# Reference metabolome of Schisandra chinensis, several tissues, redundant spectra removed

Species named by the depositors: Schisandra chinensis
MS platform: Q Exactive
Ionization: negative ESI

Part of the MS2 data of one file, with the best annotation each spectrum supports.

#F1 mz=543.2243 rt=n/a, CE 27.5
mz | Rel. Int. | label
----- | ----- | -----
57.034 | 23 | C3H5O-
59.014 | 37 | C2H3O2-
69.034 | 23 | C4H5O-
95.050 | 32 | C6H7O-
97.029 | 122 | C5H5O2-
121.066 | 25 | C8H9O-
137.061 | 140 | C8H9O2-
163.076 | 28 | C10H11O2-
407.188 | 46 | C25H27O5-
543.223 | 999 | C29H35O10- precursor
-> Ion formula C29H35O10-; adduct and structure open.

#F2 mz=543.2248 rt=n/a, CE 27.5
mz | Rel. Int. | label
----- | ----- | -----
59.014 | 105 | C2H3O2-
109.066 | 112 | C7H9O-
137.061 | 111 | C8H9O2-
363.196 | 230 | C24H27O3-
437.233 | 126 | C27H33O5-
481.223 | 999 | C28H33O7-
482.227 | 112 | 
499.231 | 147 | 
525.213 | 124 | C29H33O9-
543.230 | 207 | C29H35O10- precursor
-> Ion formula C29H35O10-; adduct and structure open.

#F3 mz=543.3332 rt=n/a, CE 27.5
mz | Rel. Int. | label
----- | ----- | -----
57.034 | 25 | 
59.013 | 93 | C2H3O2-
87.008 | 15 | 
437.306 | 17 | 
483.312 | 999 | C30H43O5-
484.315 | 96 | 
501.323 | 384 | C30H45O6-
502.328 | 44 | 
543.333 | 206 | C32H47O7- precursor
-> Ion formula C32H47O7-; adduct and structure open.

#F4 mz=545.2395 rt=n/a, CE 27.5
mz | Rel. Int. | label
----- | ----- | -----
59.014 | 107 | C2H3O2-
71.014 | 106 | C3H3O2-
72.993 | 90 | C2HO3-
89.025 | 77 | C3H5O3-
97.030 | 69 | C5H5O2-
99.045 | 102 | C5H7O2-
137.061 | 248 | C8H9O2-
191.057 | 84 | C7H11O6-
251.165 | 999 | C15H23O3-
545.241 | 446 | C29H37O10- precursor
-> Ion formula C29H37O10-; adduct and structure open.

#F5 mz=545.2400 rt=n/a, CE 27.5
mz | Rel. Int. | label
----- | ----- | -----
59.014 | 53 | C2H3O2-
69.035 | 196 | C4H5O-
71.014 | 56 | C3H3O2-
85.030 | 60 | C4H5O2-
97.030 | 999 | C5H5O2-
101.024 | 45 | C4H5O3-
251.165 | 49 | C15H23O3-
369.229 | 30 | 
385.202 | 106 | C23H29O5-
483.239 | 263 | C28H35O7-
-> Ion formula C29H37O10-; adduct and structure open.

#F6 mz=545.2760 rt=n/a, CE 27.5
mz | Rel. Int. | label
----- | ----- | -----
59.014 | 110 | C2H3O2-
61.988 | 83 | 
75.009 | 84 | C2H3O3-
87.009 | 94 | C3H3O3-
99.045 | 120 | C5H7O2-
121.066 | 119 | C8H9O-
139.077 | 62 | C8H11O2-
315.161 | 68 | C19H23O4-
501.286 | 92 | C29H41O7-
545.276 | 999 | C30H41O9- precursor
-> Ion formula C30H41O9-; adduct and structure open.

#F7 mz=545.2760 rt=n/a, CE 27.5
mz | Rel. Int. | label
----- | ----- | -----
61.988 | 91 | 
72.993 | 72 | C2HO3-
83.050 | 231 | C5H7O-
87.009 | 293 | C3H3O3-
127.040 | 201 | C6H7O3-
185.082 | 124 | C9H13O4-
363.198 | 114 | C24H27O3-
455.280 | 77 | C28H39O5-
527.266 | 232 | C30H39O8-
545.276 | 999 | C30H41O9- precursor
-> Ion formula C30H41O9-; adduct and structure open.

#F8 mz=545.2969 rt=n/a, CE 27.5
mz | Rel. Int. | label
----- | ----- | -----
57.035 | 891 | C3H5O-
59.014 | 805 | C2H3O2-
71.014 | 251 | C3H3O2-
87.009 | 159 | C3H3O3-
99.045 | 999 | C5H7O2-
101.025 | 320 | C4H5O3-
125.024 | 300 | C6H5O3-
139.077 | 223 | C8H11O2-
215.071 | 205 | C13H11O3-
229.087 | 225 | C14H13O3-
-> Ion formula C27H45O11-; adduct and structure open.

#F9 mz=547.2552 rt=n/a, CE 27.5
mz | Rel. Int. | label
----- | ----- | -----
59.014 | 150 | C2H3O2-
68.992 | 208 | 
95.050 | 137 | C6H7O-
97.030 | 617 | C5H5O2-
137.061 | 999 | C8H9O2-
141.056 | 152 | C7H9O3-
223.134 | 137 | C13H19O3-
385.165 | 362 | 
485.255 | 263 | C28H37O7-
529.244 | 695 | C29H37O9-
-> Ion formula C29H39O10-; adduct and structure open.

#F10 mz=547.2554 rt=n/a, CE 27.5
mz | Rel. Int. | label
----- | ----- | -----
59.014 | 58 | C2H3O2-
67.019 | 27 | C4H3O-
69.035 | 107 | C4H5O-
85.030 | 52 | C4H5O2-
95.051 | 39 | C6H7O-
97.030 | 475 | C5H5O2-
123.082 | 31 | C8H11O-
137.061 | 249 | C8H9O2-
449.219 | 44 | C24H33O8-
547.255 | 999 | C29H39O10- precursor
-> Ion formula C29H39O10-; adduct and structure open.

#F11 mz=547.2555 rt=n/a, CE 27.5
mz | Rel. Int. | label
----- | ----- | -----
57.035 | 173 | C3H5O-
73.030 | 289 | C3H5O2-
109.066 | 138 | C7H9O-
125.061 | 497 | C7H9O2-
347.150 | 431 | C19H23O6-
483.240 | 170 | C28H35O7-
497.218 | 376 | C28H33O8-
501.249 | 595 | C28H37O8-
529.244 | 999 | C29H37O9-
547.253 | 444 | C29H39O10- precursor
-> Ion formula C29H39O10-; adduct and structure open.

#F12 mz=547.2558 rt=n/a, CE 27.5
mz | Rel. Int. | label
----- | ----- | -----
69.035 | 194 | C4H5O-
85.030 | 36 | 
87.009 | 44 | C3H3O3-
97.030 | 999 | C5H5O2-
137.061 | 302 | C8H9O2-
149.097 | 42 | C10H13O-
473.218 | 396 | C26H33O8-
474.223 | 54 | 
529.246 | 111 | C29H37O9-
547.256 | 293 | C29H39O10- precursor
-> Ion formula C29H39O10-; adduct and structure open.

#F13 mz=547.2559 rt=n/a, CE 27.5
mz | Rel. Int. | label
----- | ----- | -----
57.035 | 110 | C3H5O-
73.030 | 240 | C3H5O2-
99.045 | 104 | C5H7O2-
121.066 | 135 | C8H9O-
135.045 | 189 | C8H7O2-
137.061 | 113 | C8H9O2-
149.061 | 86 | C9H9O2-
377.161 | 97 | C20H25O7-
515.229 | 232 | C28H35O9-
547.255 | 999 | C29H39O10- precursor
-> Ion formula C29H39O10-; adduct and structure open.

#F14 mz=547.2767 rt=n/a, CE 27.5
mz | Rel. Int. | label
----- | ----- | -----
59.014 | 250 | C2H3O2-
69.035 | 239 | C4H5O-
71.014 | 265 | C3H3O2-
97.030 | 999 | C5H5O2-
189.019 | 202 | 
419.113 | 231 | 
421.223 | 276 | C23H33O7-
449.218 | 265 | C24H33O8-
473.222 | 234 | 
547.277 | 942 | C26H43O12- precursor
-> Likely formula C26H44O12 ([M-H]-, ion C26H43O12-).

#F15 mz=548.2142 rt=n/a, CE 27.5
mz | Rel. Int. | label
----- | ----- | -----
59.014 | 151 | C2H3O2-
71.014 | 130 | C3H3O2-
89.025 | 130 | C3H5O3-
101.025 | 74 | C4H5O3-
132.022 | 47 | 
227.035 | 410 | C13H7O4-
255.030 | 691 | 
284.033 | 999 | C15H8O6-•
285.041 | 147 | C15H9O6-
417.252 | 52 | 
-> Ion formula probably C27H34NO11-.

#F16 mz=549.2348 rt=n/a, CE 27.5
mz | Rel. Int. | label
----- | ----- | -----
283.098 | 187 | C17H15O4-
298.122 | 158 | C18H18O4-•
311.094 | 81 | C18H15O5-
326.116 | 76 | 
329.140 | 83 | C19H21O5-
341.140 | 121 | C20H21O5-
357.135 | 339 | C20H21O6-
372.159 | 159 | C21H24O6-•
387.182 | 999 | C22H27O6-
388.184 | 70 | 
-> Likely formula C28H38O11 ([M-H]-, ion C28H37O11-).

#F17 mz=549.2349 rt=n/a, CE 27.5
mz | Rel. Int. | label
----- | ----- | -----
59.014 | 59 | C2H3O2-
73.030 | 129 | C3H5O2-
109.066 | 117 | C7H9O-
163.113 | 194 | C11H15O-
223.113 | 75 | C16H15O-
255.030 | 70 | 
284.032 | 114 | C15H8O6-•
475.198 | 66 | C25H31O9-
505.244 | 73 | C27H37O9-
549.234 | 999 | C28H37O11- precursor
-> Ion formula C28H37O11-; adduct and structure open.

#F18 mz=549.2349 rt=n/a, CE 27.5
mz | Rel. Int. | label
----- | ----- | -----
59.014 | 129 | C2H3O2-
71.014 | 81 | C3H3O2-
73.029 | 101 | C3H5O2-
97.030 | 83 | C5H5O2-
109.066 | 131 | C7H9O-
161.061 | 94 | C10H9O2-
163.113 | 140 | C11H15O-
417.249 | 111 | 
505.245 | 89 | C27H37O9-
549.234 | 999 | C28H37O11- precursor
-> Ion formula C28H37O11-; adduct and structure open.

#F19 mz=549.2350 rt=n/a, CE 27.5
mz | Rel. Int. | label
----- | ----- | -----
59.014 | 99 | C2H3O2-
73.030 | 128 | C3H5O2-
109.066 | 133 | C7H9O-
163.113 | 222 | C11H15O-
255.030 | 67 | 
284.033 | 95 | C15H8O6-•
417.250 | 59 | 
475.197 | 60 | C25H31O9-
505.244 | 86 | C27H37O9-
549.233 | 999 | C28H37O11- precursor
-> Ion formula C28H37O11-; adduct and structure open.

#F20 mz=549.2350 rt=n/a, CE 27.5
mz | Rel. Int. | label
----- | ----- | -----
59.014 | 99 | C2H3O2-
73.030 | 128 | C3H5O2-
109.066 | 133 | C7H9O-
163.113 | 222 | C11H15O-
255.030 | 67 | 
284.033 | 95 | C15H8O6-•
417.250 | 59 | 
475.197 | 60 | C25H31O9-
505.244 | 86 | C27H37O9-
549.233 | 999 | C28H37O11- precursor
-> Ion formula C28H37O11-; adduct and structure open.

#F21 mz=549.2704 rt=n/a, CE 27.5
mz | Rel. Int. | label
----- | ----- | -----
109.066 | 334 | C7H9O-
121.066 | 245 | C8H9O-
137.061 | 207 | C8H9O2-
151.040 | 182 | C8H7O3-
229.124 | 186 | C15H17O2-
299.166 | 272 | C19H23O3-
469.256 | 186 | 
487.271 | 784 | C28H39O7-
505.281 | 418 | C28H41O8-
549.270 | 999 | C29H41O10- precursor
-> Ion formula C29H41O10-; adduct and structure open.

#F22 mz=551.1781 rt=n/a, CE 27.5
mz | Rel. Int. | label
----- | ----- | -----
89.024 | 38 | 
91.019 | 113 | 
108.022 | 158 | C6H4O2-•
123.009 | 45 | 
135.009 | 123 | 
152.012 | 151 | C7H4O4-•
243.066 | 999 | C14H11O4-
244.070 | 46 | 
287.092 | 39 | 
551.176 | 38 | C26H31O13- precursor
-> Likely formula C26H32O13 ([M-H]-, ion C26H31O13-).
Ranked candidates for C26H32O13 [M-H]-: 7% benzyl 2-neohesperidosyloxy-6-hydroxybenzoate, CC1OC(OC2C(Oc3cccc(O)c3C(=O)OCc3ccccc3)OC(CO)C(O)C2O)C(O)C(O)C1O; 3% CC1OC(OCC2OC(Oc3ccc(C(=O)OCc4ccccc4)c(O)c3)C(O)C(O)C2O)C(O)C(O)C1O (in silico); 90% other

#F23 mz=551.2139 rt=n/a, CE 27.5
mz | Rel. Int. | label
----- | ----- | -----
327.087 | 76 | C18H15O6-
331.119 | 78 | C18H19O6-
341.103 | 39 | 
342.111 | 49 | 
357.134 | 67 | C20H21O6-
359.114 | 98 | C19H19O7-
374.137 | 349 | C20H22O7-•
389.161 | 999 | C21H25O7-
390.164 | 83 | 
551.212 | 132 | C27H35O12- precursor
-> Likely formula C27H36O12 ([M-H]-, ion C27H35O12-).

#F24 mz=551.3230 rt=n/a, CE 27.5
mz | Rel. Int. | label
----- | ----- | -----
59.014 | 29 | C2H3O2-
69.070 | 33 | 
71.014 | 81 | C3H3O2-
87.045 | 23 | C4H7O2-
89.025 | 390 | C3H5O3-
399.254 | 88 | C25H35O4-
417.265 | 237 | C25H37O5-
418.270 | 25 | 
443.283 | 21 | 
551.323 | 999 | C30H47O9- precursor
-> Likely formula C30H48O9 ([M-H]-, ion C30H47O9-).

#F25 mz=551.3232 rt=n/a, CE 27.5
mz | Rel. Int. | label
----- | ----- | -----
59.014 | 19 | 
69.063 | 21 | 
71.014 | 53 | C3H3O2-
87.009 | 22 | 
87.045 | 27 | C4H7O2-
89.025 | 561 | C3H5O3-
389.254 | 17 | 
399.252 | 24 | 
417.265 | 115 | C25H37O5-
551.323 | 999 | C30H47O9- precursor
-> Likely formula C30H48O9 ([M-H]-, ion C30H47O9-).

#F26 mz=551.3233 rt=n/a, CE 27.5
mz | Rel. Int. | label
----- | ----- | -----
59.014 | 23 | 
61.988 | 15 | 
69.975 | 18 | 
71.014 | 60 | C3H3O2-
87.045 | 25 | 
89.025 | 748 | C3H5O3-
329.231 | 23 | 
389.256 | 30 | C20H37O7-
417.265 | 96 | C25H37O5-
551.323 | 999 | C30H47O9- precursor
-> Likely formula C30H48O9 ([M-H]-, ion C30H47O9-).

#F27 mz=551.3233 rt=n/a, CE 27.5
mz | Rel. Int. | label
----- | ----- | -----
59.014 | 47 | C2H3O2-
61.988 | 44 | 
71.014 | 83 | C3H3O2-
87.009 | 39 | C3H3O3-
89.025 | 544 | C3H5O3-
126.996 | 32 | 
211.054 | 82 | 
417.265 | 144 | C25H37O5-
461.291 | 29 | C27H41O6-
551.323 | 999 | C30H47O9- precursor
-> Likely formula C30H48O9 ([M-H]-, ion C30H47O9-).

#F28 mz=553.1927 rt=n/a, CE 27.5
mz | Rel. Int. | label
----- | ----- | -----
59.014 | 405 | C2H3O2-
121.030 | 212 | C7H5O2-
149.025 | 267 | C8H5O3-
150.032 | 679 | C8H6O3-•
165.056 | 683 | C9H9O3-
195.067 | 512 | C10H11O4-
313.072 | 999 | C17H13O6-
343.081 | 667 | 
343.119 | 859 | C19H19O6-
391.140 | 962 | C20H23O8-
-> Likely formula C26H34O13 ([M-H]-, ion C26H33O13-). Class: Lignan glycosides.

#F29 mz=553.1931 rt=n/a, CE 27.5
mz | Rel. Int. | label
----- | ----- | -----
59.014 | 772 | C2H3O2-
71.014 | 765 | C3H3O2-
73.030 | 296 | C3H5O2-
85.030 | 364 | C4H5O2-
101.025 | 623 | C4H5O3-
113.025 | 351 | C5H5O3-
131.035 | 209 | C5H7O4-
161.046 | 699 | C6H9O5-
361.130 | 999 | C19H21O7-
409.207 | 147 | 
-> Best formula C26H34O13 as [M-H]-; not identified further.

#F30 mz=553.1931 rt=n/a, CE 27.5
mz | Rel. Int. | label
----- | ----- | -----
136.053 | 175 | C8H8O2-•
149.025 | 178 | C8H5O3-
150.032 | 609 | C8H6O3-•
151.040 | 162 | C8H7O3-
165.056 | 326 | C9H9O3-
181.051 | 95 | C9H9O4-
195.066 | 450 | C10H11O4-
311.093 | 99 | C18H15O5-
343.119 | 814 | C19H19O6-
391.140 | 999 | C20H23O8-
-> Likely formula C26H34O13 ([M-H]-, ion C26H33O13-).
